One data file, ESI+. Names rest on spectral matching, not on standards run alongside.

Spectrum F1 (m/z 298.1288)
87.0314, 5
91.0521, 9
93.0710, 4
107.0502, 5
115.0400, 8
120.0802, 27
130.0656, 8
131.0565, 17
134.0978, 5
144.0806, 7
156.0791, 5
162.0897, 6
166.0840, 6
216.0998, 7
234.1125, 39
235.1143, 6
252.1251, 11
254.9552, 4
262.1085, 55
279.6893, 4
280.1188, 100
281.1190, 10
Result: Likely formula C14H19NO6 ([M+H]+, ion C14H20NO6+). Class: Carboxylic acids and derivatives. (p = 0.93). tR 2.0 min.
Ranked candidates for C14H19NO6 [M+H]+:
  O=C(O)C(Cc1ccccc1)NCC1(O)OCC(O)C1O, p=0.24
  O=C(O)C(Cc1ccccc1)NCC(=O)C(O)C(O)CO, p=0.19
  not listed, p=0.57
Annotated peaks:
  m/z 280.1188 C14H18NO5+ (H2O lost)
  m/z 262.1085 C14H16NO4+ (2 H2O lost)
  m/z 234.1125 C13H16NO3+ (CH2O2 + H2O lost)
  m/z 144.0806 C10H10N+ (C4H10O6 lost)
  m/z 130.0656 C9H8N+ (C5H12O6 lost)
  m/z 120.0802 C8H10N+ (C6H10O6 lost)
  m/z 115.0400 C5H7O3+ (C9H13NO3 lost)

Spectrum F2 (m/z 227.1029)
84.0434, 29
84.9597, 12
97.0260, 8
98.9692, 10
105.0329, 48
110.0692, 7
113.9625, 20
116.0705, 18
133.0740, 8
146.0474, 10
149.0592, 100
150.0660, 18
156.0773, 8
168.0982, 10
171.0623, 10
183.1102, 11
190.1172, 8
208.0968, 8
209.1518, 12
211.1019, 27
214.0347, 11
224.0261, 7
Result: The ion is C10H15N2O4+. (p = 0.97). tR 2.4 min.
Ranked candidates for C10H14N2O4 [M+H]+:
  Carbidopa, CC(Cc1ccc(O)c(O)c1)(NN)C(=O)O, p=0.10
  not listed, p=0.90
Annotated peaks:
  m/z 149.0592 C9H9O2+ (CH6N2O2 lost)
  m/z 146.0474 C8H6N2O+•
  m/z 116.0705 C5H10NO2+ (C5H5NO2 lost)
  m/z 105.0329 C7H5O+ (C3H10N2O3 lost)
  m/z 84.0434 C4H6NO+ (C6H9NO3 lost)

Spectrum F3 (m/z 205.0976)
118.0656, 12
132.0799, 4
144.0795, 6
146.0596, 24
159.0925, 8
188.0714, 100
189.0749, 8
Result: Putatively Tryptophan (C11H12N2O2, [M+H]+): c1ccc2c(CC(N)C(=O)O)c[nH]c2c1 Ambiguous: O=C(O)CNCc1c[nH]c2ccccc12 fits too. Class: Organoheterocyclic compounds / Indoles and derivatives. tR 2.4 min.
Annotated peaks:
  m/z 188.0714 C11H10NO2+ (NH3 lost)
  m/z 159.0925 C10H11N2+ (CH2O2 lost)
  m/z 146.0596 C9H8NO+ (C2H5NO lost)
  m/z 132.0799 C9H10N+ (C2H3NO2 lost)
  m/z 118.0656 C8H8N+ (C3H5NO2 lost)

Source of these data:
Source: Homo sapiens
MS platform: maXis
Extract: 90% EtOH
Material: stool
Clinical group: vaginal birth
Treatment: antibiotic use within <1 month
Dataset: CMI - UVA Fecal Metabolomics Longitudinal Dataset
